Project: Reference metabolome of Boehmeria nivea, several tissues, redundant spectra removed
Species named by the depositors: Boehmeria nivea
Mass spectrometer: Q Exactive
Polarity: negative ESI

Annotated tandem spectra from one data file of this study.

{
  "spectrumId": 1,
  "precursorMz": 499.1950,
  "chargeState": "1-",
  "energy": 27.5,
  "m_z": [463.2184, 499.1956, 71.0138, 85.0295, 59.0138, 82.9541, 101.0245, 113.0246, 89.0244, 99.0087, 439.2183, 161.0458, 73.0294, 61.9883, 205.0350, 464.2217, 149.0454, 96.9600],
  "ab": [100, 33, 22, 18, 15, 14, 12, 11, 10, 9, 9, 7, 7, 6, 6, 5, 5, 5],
  "ion": ["C21H35O11- (HCl lost)", "precursor", "C3H3O2-", "C4H5O2-", "C2H3O2-", "ClO3-", "C4H5O3-", "C5H5O3-", "C3H5O3-", "C4H3O3-", "", "C6H9O5-", "C3H5O2-", "", "", "", "C5H9O5-", ""]
}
Ion C21H36ClO11-, likely [M+Cl]- of C21H36O11; structure open. Confidence 0.94.
Structure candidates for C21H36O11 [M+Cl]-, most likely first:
- 0.08 CC12CCC(C(OC3OC(COC4OCC(O)(CO)C4O)C(O)C(O)C3O)C1)C(C)(C)O2
- 0.07 CC1(C)C2CC(OC3OC(COC4OCC(O)(CO)C4O)C(O)C(O)C3O)C1(C)CC2O
- 0.85 something else

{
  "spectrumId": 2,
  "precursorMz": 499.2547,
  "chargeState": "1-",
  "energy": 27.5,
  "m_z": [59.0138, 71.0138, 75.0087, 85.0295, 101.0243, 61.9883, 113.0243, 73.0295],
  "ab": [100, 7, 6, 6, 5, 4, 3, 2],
  "ion": ["C2H3O2-", "C3H3O2-", "C2H3O3-", "C4H5O2-", "C4H5O3-", "", "", ""]
}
C25H39O10- fits the precursor and fragments; [M-H]- of C25H40O10. Structure not assigned.

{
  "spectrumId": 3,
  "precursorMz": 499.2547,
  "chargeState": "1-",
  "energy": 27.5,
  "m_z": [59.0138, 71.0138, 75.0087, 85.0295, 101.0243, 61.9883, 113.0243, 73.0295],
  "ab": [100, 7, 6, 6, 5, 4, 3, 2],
  "ion": ["C2H3O2-", "C3H3O2-", "C2H3O3-", "C4H5O2-", "C4H5O3-", "", "", ""]
}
Formula only (level 4): C25H40O10, [M-H]-.

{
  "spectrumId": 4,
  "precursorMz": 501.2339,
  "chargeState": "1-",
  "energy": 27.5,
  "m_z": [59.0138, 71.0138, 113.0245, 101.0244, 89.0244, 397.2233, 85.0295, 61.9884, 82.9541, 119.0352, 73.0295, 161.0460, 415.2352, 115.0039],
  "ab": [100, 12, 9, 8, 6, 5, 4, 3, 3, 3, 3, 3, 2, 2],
  "ion": ["C2H3O2-", "C3H3O2-", "C5H5O3-", "C4H5O3-", "C3H5O3-", "C21H33O7-", "", "", "", "", "", "", "", ""]
}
Ion C24H37O11-, likely [M-H]- of C24H38O11; structure open. Class: Prenol lipids. Confidence 0.97.

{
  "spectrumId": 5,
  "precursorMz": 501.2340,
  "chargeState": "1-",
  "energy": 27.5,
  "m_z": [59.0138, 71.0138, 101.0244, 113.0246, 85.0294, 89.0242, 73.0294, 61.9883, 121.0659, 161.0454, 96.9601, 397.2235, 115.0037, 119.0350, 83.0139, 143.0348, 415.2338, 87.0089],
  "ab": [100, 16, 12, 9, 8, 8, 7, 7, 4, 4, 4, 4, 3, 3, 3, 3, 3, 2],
  "ion": ["C2H3O2-", "C3H3O2-", "C4H5O3-", "C5H5O3-", "C4H5O2-", "C3H5O3-", "C3H5O2-", "", "C8H9O-", "C6H9O5-", "", "", "", "", "", "", "", ""]
}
Ion C24H37O11-, likely [M-H]- of C24H38O11; structure open. Class: Prenol lipids. Confidence 0.95.

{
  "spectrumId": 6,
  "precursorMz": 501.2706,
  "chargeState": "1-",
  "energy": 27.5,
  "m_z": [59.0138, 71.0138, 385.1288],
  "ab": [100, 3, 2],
  "ion": ["C2H3O2-", "", ""]
}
Level 4: C25H41O10-.

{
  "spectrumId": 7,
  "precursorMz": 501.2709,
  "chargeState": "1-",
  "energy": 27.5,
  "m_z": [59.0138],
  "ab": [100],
  "ion": ["C2H3O2-"]
}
Ion C25H41O10-; neutral C25H42O10, RDBE 5; structure open.

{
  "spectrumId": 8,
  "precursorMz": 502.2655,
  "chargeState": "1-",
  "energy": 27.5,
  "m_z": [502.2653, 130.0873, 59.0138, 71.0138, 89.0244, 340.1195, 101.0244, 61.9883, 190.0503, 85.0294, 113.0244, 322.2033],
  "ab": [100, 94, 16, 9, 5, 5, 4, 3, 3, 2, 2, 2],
  "ion": ["precursor", "C6H12NO2-", "C2H3O2-", "C3H3O2-", "C3H5O3-", "", "C4H5O3-", "", "", "", "", ""]
}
Ion C24H40NO10-, likely [M-H]- of C24H41NO10; structure open. Confidence 0.97.

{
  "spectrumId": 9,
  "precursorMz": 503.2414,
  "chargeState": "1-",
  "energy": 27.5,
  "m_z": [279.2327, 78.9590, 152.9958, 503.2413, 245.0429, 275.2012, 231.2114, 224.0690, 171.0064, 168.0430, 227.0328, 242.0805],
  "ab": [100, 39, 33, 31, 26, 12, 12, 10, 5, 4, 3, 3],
  "ion": ["", "O3P-", "C3H6O5P-", "precursor", "", "", "", "", "C3H8O6P-", "", "", ""]
}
LPG 18:4, C24H41O9P, [M-H]-; lysophosphatidylglycerol by its class-specific fragments.

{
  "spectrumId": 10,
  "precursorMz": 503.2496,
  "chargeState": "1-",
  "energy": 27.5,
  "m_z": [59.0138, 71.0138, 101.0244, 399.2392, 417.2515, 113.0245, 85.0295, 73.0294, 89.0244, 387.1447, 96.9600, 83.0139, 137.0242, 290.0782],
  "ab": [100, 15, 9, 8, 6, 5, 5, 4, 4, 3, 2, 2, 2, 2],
  "ion": ["C2H3O2-", "C3H3O2-", "C4H5O3-", "C21H35O7-", "C21H37O8- (C3H2O3 lost)", "C5H5O3-", "C4H5O2-", "C3H5O2-", "C3H5O3-", "", "", "", "", ""]
}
Ion C24H39O11-, likely [M-H]- of C24H40O11; structure open. Class: Prenol lipids. Confidence 0.94.

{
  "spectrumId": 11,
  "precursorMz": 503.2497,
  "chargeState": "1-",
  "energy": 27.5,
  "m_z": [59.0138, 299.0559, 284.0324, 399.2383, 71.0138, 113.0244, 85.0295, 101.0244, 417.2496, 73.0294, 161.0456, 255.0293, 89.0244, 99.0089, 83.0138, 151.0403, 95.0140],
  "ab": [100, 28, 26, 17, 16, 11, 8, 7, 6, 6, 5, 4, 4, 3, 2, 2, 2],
  "ion": ["C2H3O2-", "", "", "", "C3H3O2-", "C5H5O3-", "C4H5O2-", "C4H5O3-", "C21H37O8- (C3H2O3 lost)", "C3H5O2-", "C6H9O5-", "", "", "", "", "", ""]
}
Ion C24H39O11-, likely [M-H]- of C24H40O11; structure open. Class: Prenol lipids. Confidence 0.91.

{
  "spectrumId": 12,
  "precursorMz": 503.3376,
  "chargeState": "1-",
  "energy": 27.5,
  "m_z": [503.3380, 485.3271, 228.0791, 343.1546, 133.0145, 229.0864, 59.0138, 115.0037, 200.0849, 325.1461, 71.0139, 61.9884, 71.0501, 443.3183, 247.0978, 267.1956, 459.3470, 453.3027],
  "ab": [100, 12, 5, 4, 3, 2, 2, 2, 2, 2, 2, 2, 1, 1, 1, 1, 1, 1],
  "ion": ["precursor", "C30H45O5- (H2O lost)", "C14H12O3-•", "", "C4H5O5-", "", "C2H3O2-", "C4H3O4-", "C13H12O2-•", "", "C3H3O2-", "", "C4H7O-", "C28H43O4- (C2H4O2 lost)", "C14H15O4-", "", "", "C29H41O4- (CH6O2 lost)"]
}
The ion is C30H47O6-. Confidence 0.99.

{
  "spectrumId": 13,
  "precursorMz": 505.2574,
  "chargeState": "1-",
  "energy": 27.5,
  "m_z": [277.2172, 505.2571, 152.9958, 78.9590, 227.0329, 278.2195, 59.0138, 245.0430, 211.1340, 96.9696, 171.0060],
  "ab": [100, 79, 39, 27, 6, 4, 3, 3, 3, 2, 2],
  "ion": ["C18H29O2-", "precursor", "C3H6O5P-", "O3P-", "C6H12O7P-", "", "", "", "", "", ""]
}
LPG 18:3, C24H43O9P, [M-H]-; lysophosphatidylglycerol by its class-specific fragments. Double-bond position and branching are not determined.

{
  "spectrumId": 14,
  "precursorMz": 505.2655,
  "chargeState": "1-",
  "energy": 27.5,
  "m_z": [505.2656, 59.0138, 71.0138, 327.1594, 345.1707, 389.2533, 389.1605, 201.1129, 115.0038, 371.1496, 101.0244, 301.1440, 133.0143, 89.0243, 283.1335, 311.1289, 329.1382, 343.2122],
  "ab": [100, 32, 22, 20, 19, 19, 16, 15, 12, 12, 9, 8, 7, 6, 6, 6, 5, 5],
  "ion": ["precursor", "C2H3O2-", "C3H3O2-", "", "", "", "C21H25O7-", "C10H17O4-", "C4H3O4-", "", "C4H5O3-", "", "C4H5O5-", "C3H5O3-", "", "", "", ""]
}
The ion is C24H41O11-. Confidence 0.96.

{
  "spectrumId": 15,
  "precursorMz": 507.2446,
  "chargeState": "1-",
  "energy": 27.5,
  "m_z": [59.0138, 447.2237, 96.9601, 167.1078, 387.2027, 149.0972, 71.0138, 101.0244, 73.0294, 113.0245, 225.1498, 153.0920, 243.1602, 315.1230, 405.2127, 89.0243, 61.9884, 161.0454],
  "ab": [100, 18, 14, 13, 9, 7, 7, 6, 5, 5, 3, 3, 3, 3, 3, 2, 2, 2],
  "ion": ["C2H3O2-", "C21H35O10- (C2H4O2 lost)", "", "C10H15O2-", "C19H31O8-", "C10H13O-", "C3H3O2-", "C4H5O3-", "C3H5O2-", "C5H5O3-", "", "", "", "", "", "", "", ""]
}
The ion is C23H39O12-. Confidence 1.00.

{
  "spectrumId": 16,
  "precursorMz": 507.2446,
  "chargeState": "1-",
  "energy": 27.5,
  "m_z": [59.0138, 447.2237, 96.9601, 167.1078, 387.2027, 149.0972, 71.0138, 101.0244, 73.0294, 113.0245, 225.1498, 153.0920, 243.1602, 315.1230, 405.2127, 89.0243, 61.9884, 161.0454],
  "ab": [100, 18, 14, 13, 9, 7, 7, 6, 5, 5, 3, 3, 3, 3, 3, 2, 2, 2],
  "ion": ["C2H3O2-", "C21H35O10- (C2H4O2 lost)", "", "C10H15O2-", "C19H31O8-", "C10H13O-", "C3H3O2-", "C4H5O3-", "C3H5O2-", "C5H5O3-", "", "", "", "", "", "", "", ""]
}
The ion is C23H39O12-. Confidence 1.00.

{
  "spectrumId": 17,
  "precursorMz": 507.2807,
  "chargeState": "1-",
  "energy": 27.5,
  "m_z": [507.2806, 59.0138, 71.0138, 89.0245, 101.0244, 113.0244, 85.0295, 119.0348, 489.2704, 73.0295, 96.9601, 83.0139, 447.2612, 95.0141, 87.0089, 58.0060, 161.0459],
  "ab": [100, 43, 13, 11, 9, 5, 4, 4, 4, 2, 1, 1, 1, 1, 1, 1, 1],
  "ion": ["precursor", "C2H3O2-", "C3H3O2-", "C3H5O3-", "C4H5O3-", "C5H5O3-", "C4H5O2-", "C4H7O4-", "C24H41O10- (H2O lost)", "", "", "", "", "", "", "", ""]
}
Ion C24H43O11-, likely [M-H]- of C24H44O11; structure open. Confidence 0.92.

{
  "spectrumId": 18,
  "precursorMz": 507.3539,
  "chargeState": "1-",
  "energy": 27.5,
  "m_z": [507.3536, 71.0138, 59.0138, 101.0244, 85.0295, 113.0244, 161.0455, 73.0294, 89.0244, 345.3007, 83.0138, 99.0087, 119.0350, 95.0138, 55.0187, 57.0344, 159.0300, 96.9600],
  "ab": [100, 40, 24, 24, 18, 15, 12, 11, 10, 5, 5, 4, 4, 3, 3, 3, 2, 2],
  "ion": ["precursor", "C3H3O2-", "C2H3O2-", "C4H5O3-", "C4H5O2-", "C5H5O3-", "C6H9O5-", "C3H5O2-", "C3H5O3-", "", "C4H3O2-", "C4H3O3-", "C4H7O4-", "C5H3O2-", "C3H3O-", "C3H5O-", "C6H7O5-", ""]
}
Ion C26H51O9-, likely [M-H]- of C26H52O9; structure open. Confidence 0.99.

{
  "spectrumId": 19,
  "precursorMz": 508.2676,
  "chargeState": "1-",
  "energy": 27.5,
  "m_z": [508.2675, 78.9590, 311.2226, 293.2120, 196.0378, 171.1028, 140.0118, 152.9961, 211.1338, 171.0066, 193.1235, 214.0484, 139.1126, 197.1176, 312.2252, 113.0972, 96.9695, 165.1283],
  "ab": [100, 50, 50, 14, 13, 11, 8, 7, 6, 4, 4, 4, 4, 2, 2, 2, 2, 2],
  "ion": ["precursor", "O3P-", "", "", "C5H11NO5P-", "C9H15O3-", "C2H7NO4P-", "C3H6O5P-", "C12H19O3-", "C3H8O6P-", "C12H17O2-", "C5H13NO6P-", "C9H15O-", "", "", "", "", ""]
}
The ion is C23H43NO9P-. Class: Glycerophospholipids. Confidence 0.96.

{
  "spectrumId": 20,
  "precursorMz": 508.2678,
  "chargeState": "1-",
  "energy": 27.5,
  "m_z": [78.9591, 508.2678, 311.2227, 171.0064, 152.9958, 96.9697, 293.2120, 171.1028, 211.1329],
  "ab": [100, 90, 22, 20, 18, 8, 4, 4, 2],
  "ion": ["O3P-", "precursor", "C18H31O4-", "C3H8O6P-", "C3H6O5P-", "H2O4P-", "", "", ""]
}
Ion C23H43NO9P-, likely [M-H]- of C23H44NO9P; structure open. Class: Glycerophospholipids. Confidence 0.92.

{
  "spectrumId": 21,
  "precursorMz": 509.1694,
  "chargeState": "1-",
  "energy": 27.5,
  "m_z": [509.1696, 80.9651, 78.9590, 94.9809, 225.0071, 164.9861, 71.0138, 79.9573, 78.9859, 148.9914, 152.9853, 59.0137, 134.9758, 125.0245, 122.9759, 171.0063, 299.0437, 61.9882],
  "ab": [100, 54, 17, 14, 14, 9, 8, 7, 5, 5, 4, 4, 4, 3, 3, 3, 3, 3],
  "ion": ["precursor", "HO3S-", "", "CH3O3S-", "", "C4H5O5S-", "C3H3O2-", "", "CH3O2S-", "C4H5O4S-", "", "C2H3O2-", "C3H3O4S-", "C6H5O3-", "C2H3O4S-", "", "", ""]
}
Ion C21H33O12S-, likely [M-H]- of C21H34O12S; structure open. Confidence 0.90.
Structure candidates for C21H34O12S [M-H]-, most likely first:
- 0.09 CC1CCC2C(C)C(OC3OC(CS(=O)(=O)O)C(O)C(O)C3O)OC3OC4(C)CCC1C32OO4 (in silico)
- 0.03 CC(C)CC(=O)OC1OC=C(COC2OC(CS(=O)(=O)O)C(O)C(O)C2O)C2CCC(CO)C12 (in silico)
- 0.88 something else

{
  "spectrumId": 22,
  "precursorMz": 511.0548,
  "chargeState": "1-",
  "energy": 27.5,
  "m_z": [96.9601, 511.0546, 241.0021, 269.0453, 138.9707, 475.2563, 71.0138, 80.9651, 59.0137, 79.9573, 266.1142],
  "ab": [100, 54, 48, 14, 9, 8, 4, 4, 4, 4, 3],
  "ion": ["HO4S-", "precursor", "C6H9O8S-", "", "C2H3O5S-", "", "", "", "", "", ""]
}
Ion C21H19O13S-, likely [M-H]- of C21H20O13S; structure open. Confidence 0.99.
Structure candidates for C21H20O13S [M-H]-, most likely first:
- 0.09 O=c1cc(-c2ccc(O)cc2)oc2cc(OC3OC(COS(=O)(=O)O)C(O)C(O)C3O)cc(O)c12 (in silico)
- 0.04 O=c1cc(-c2ccc(OC3OC(COS(=O)(=O)O)C(O)C(O)C3O)cc2)oc2cc(O)cc(O)c12 (in silico)
- 0.87 something else

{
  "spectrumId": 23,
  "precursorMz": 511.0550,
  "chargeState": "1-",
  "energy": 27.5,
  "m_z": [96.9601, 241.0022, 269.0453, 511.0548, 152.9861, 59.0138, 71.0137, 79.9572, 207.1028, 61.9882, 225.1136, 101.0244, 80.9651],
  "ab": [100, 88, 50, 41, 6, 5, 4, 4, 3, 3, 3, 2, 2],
  "ion": ["HO4S-", "C6H9O8S-", "", "precursor", "C3H5O5S-", "C2H3O2-", "C3H3O2-", "", "", "", "", "", ""]
}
The ion is C21H19O13S-. Confidence 1.00.

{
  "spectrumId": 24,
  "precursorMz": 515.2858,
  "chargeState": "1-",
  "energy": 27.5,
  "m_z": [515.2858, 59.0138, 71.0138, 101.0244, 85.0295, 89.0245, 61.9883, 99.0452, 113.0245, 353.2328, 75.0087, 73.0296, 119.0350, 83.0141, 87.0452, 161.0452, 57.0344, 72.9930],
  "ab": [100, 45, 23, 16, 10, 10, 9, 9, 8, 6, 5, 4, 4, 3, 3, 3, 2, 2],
  "ion": ["precursor", "C2H3O2-", "C3H3O2-", "C4H5O3-", "C4H5O2-", "C3H5O3-", "", "C5H7O2-", "C5H5O3-", "", "C2H3O3-", "C3H5O2-", "C4H7O4-", "C4H3O2-", "C4H7O2-", "C6H9O5-", "C3H5O-", "C2HO3-"]
}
The ion is C26H43O10-. Confidence 0.98.

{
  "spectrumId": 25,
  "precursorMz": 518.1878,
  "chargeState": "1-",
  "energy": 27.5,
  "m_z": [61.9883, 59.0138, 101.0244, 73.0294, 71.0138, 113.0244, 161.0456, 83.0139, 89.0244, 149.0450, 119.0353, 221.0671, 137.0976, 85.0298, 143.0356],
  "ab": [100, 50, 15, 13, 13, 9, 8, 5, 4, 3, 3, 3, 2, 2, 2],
  "ion": ["", "C2H3O2-", "C4H5O3-", "C3H5O2-", "C3H3O2-", "C5H5O3-", "C6H9O5-", "C4H3O2-", "", "", "", "", "", "", ""]
}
Ion formula probably C22H32NO13-. Confidence 0.83.

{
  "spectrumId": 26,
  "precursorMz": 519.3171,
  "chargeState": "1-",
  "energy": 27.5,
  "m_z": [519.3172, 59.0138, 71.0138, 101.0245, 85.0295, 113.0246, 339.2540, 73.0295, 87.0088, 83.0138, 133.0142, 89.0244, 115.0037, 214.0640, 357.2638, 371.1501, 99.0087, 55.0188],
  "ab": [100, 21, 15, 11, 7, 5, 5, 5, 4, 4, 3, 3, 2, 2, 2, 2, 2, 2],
  "ion": ["precursor", "C2H3O2-", "C3H3O2-", "C4H5O3-", "C4H5O2-", "C5H5O3-", "", "C3H5O2-", "C3H3O3-", "C4H3O2-", "C4H5O5-", "C3H5O3-", "C4H3O4-", "C13H10O3-•", "", "", "C4H3O3-", "C3H3O-"]
}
Ion C26H47O10-, likely [M-H]- of C26H48O10; structure open. Confidence 0.95.

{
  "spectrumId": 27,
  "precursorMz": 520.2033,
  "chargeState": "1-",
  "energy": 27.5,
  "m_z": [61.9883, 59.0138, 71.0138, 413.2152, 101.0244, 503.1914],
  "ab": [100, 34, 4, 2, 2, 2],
  "ion": ["", "C2H3O2-", "", "", "", ""]
}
The ion is best explained as C22H34NO13-.

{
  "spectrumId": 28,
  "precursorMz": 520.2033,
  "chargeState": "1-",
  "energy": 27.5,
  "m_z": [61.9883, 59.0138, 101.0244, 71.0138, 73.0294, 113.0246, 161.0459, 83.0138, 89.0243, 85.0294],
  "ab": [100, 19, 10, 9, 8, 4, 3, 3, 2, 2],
  "ion": ["", "C2H3O2-", "C4H5O3-", "C3H3O2-", "C3H5O2-", "C5H5O3-", "", "", "", ""]
}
Level 4: C22H34NO13-.

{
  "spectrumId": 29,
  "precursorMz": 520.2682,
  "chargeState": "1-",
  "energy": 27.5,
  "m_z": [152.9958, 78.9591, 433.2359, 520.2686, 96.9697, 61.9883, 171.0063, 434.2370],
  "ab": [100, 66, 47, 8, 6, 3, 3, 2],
  "ion": ["C3H6O5P-", "O3P-", "", "precursor", "H2O4P-", "", "", ""]
}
Ion C24H43NO9P-, likely [M-H]- of C24H44NO9P; structure open. Class: Glycerophospholipids. Confidence 1.00.
